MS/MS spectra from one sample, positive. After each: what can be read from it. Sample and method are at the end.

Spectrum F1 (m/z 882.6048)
# +++ (over 20%)
605.5483 [C39H73O4+]
# + (up to 5%)
184.0728
Annotation: PI 36:1, C45H85O13P, [M+NH4]+; phosphatidylinositol by its class-specific fragments.

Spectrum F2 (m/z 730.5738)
# +++ (over 20%)
184.0728 [C5H15NO4P+]
# ++ (5 to 20%)
240.9240
# + (up to 5%)
82.9906, 142.9478, 221.7776, 730.5711 [C41H81NO7P+ (precursor)]
Annotation: Ion formula C41H81NO7P+; adduct and structure open. Likely class: Glycerophospholipids.

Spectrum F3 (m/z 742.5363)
# +++ (over 20%)
184.0730 [C5H15NO4P+], 313.2720 [C19H37O3+], 601.5163 [C39H69O4+ (loss of C2H8NO4P)]
# ++ (5 to 20%)
65.0813, 81.0693 [C6H9+], 140.0658, 270.0022, 319.2249 [C20H31O3+], 322.9073, 705.1038
Annotation: Ion formula C41H77NO8P+; adduct and structure open. Likely class: Glycerophospholipids.

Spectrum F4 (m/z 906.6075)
# +++ (over 20%)
341.3034 [C21H41O3+], 629.5496 [C41H73O4+]
# ++ (5 to 20%)
100.0539, 383.8493, 537.8343, 568.3016
Annotation: PI 38:3, C47H85O13P, [M+NH4]+; phosphatidylinositol by its class-specific fragments.

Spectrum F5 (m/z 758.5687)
# +++ (over 20%)
184.0728 [C5H15NO4P+]
# ++ (5 to 20%)
758.5704 [C42H81NO8P+ (precursor)]
# + (up to 5%)
364.0963, 568.5010
Annotation: [M+H]+ of PC 34:2, C42H80NO8P (rule-based lipid annotation).

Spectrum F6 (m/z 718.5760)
# +++ (over 20%)
184.0728 [C5H15NO4P+]
# ++ (5 to 20%)
718.5692 [C40H81NO7P+ (precursor)]
# + (up to 5%)
306.9970, 667.2615
Annotation: Level 3: PC O-32:1 | C40H80NO7P | [M+H]+. Sum composition; the individual chains are not resolved.

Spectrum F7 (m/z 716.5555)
# +++ (over 20%)
184.0728 [C5H15NO4P+]
# ++ (5 to 20%)
50.9243, 154.0541, 351.3290, 424.1744, 638.6154, 709.7667
Annotation: Level 3: PC O-32:2 | C40H78NO7P | [M+H]+. Only the total of carbons and double bonds is known.

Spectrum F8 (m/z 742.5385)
# +++ (over 20%)
184.0727 [C5H15NO4P+]
# ++ (5 to 20%)
601.5172 [C39H69O4+ (loss of C2H8NO4P)]
Annotation: Ion formula C41H77NO8P+; adduct and structure open. Likely class: Glycerophospholipids.

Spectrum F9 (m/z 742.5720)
# +++ (over 20%)
184.0728 [C5H15NO4P+]
# ++ (5 to 20%)
601.5134
# + (up to 5%)
247.9996, 443.6811, 719.1964
Annotation: Lipid: PC O-34:3 (C42H80NO7P, [M+H]+).

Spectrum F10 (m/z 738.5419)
# +++ (over 20%)
349.2721 [C22H37O3+], 361.2717 [C23H37O3+], 378.2744 [C19H41NO4P+]
# ++ (5 to 20%)
67.0543 [C5H7+], 69.0323 [C4H5O+], 107.0854 [C8H11+], 111.0955, 117.0351, 133.9706, 203.1788 [C15H23+], 272.3178, 306.6778, 362.3969, 484.5909, 521.9965
Annotation: Ion formula C42H77NO7P+; adduct and structure open. Likely class: Glycerophospholipids.

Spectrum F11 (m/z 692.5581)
# +++ (over 20%)
184.0725 [C5H15NO4P+]
# ++ (5 to 20%)
154.8863, 191.7815, 313.2715 [C19H37O3+], 570.3071, 629.0465, 692.5485 [C38H79NO7P+ (precursor)]
Annotation: Lipid: PC O-30:0 (C38H78NO7P, [M+H]+). Sum composition; the individual chains are not resolved.

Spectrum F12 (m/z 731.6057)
# +++ (over 20%)
184.0728 [C5H15NO4P+]
# + (up to 5%)
185.0774
Annotation: SM 36:1;O2, C41H83N2O6P, [M+H]+; sphingomyelin by its class-specific fragments.

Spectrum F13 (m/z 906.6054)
# +++ (over 20%)
341.3032 [C21H41O3+], 629.5485 [C41H73O4+]
# + (up to 5%)
69.9500, 195.0212, 201.8575, 271.2414 [C20H31+], 314.6602, 366.3127, 618.2977
Annotation: Level 3: PI 38:3 | C47H85O13P | [M+NH4]+. Sum composition; the individual chains are not resolved.

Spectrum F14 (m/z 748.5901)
# +++ (over 20%)
184.0727 [C5H15NO4P+]
# ++ (5 to 20%)
748.5806 [C41H83NO8P+ (precursor)]
Annotation: Likely formula C41H82NO8P ([M+H]+, ion C41H83NO8P+). Likely class: Glycerophospholipids.

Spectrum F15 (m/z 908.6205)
# +++ (over 20%)
631.5638 [C41H75O4+]
Annotation: [M+NH4]+ of PI 38:2, C47H87O13P (rule-based lipid annotation).

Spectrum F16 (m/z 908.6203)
# +++ (over 20%)
631.5635 [C41H75O4+]
# + (up to 5%)
88.9486, 121.9728, 293.2825 [C20H37O+], 521.1049, 631.4580
Annotation: [M+NH4]+ of PI 38:2, C47H87O13P (rule-based lipid annotation). Only the total of carbons and double bonds is known.

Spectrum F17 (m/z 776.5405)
# +++ (over 20%)
184.0727, 591.5320 [C38H71O4+ (loss of C3H8NO6P)]
# ++ (5 to 20%)
78.9867, 96.0241, 150.9611, 245.8887, 332.0841, 374.8798, 617.4637, 635.5306, 773.7845
Annotation: Lipid: PS 35:1 (C41H78NO10P, [M+H]+).

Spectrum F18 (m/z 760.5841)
# +++ (over 20%)
184.0727 [C5H15NO4P+]
# ++ (5 to 20%)
760.5822 [C42H83NO8P+ (precursor)]
Annotation: Likely formula C42H82NO8P ([M+H]+, ion C42H83NO8P+). Likely class: Glycerophospholipids.

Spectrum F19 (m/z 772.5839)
# +++ (over 20%)
184.0728 [C5H15NO4P+]
# ++ (5 to 20%)
772.5840 [C43H83NO8P+ (precursor)]
Annotation: Likely formula C43H82NO8P ([M+H]+, ion C43H83NO8P+). Likely class: Glycerophospholipids.

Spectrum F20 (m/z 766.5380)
# +++ (over 20%)
184.0724 [C5H15NO4P+], 341.3030 [C21H41O3+], 625.5174 [C41H69O4+ (loss of C2H8NO4P)]
# ++ (5 to 20%)
707.4987 [C41H72O7P+ (loss of C2H5NO)]
# + (up to 5%)
66.0963, 120.0762, 150.0419, 262.0505
Annotation: Ion formula C43H77NO8P+; adduct and structure open. Likely class: Glycerophospholipids.

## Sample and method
Source: Homo sapiens
MS platform: Thermo Q Exactive Orbitrap
Genotype: empty vector control
Extract: butanol-methanol 1:1
Material: prostate cancer cells
Strain: CWR22res
Run details: condition: CWR22res_EV; chromatography: Reversed phase; Acquity CSH C18 (100 x 2.1mm, 1.7um)
Data set: THEM6-mediated lipid remodelling sustains stress resistance in cancer (Part 3)
Repository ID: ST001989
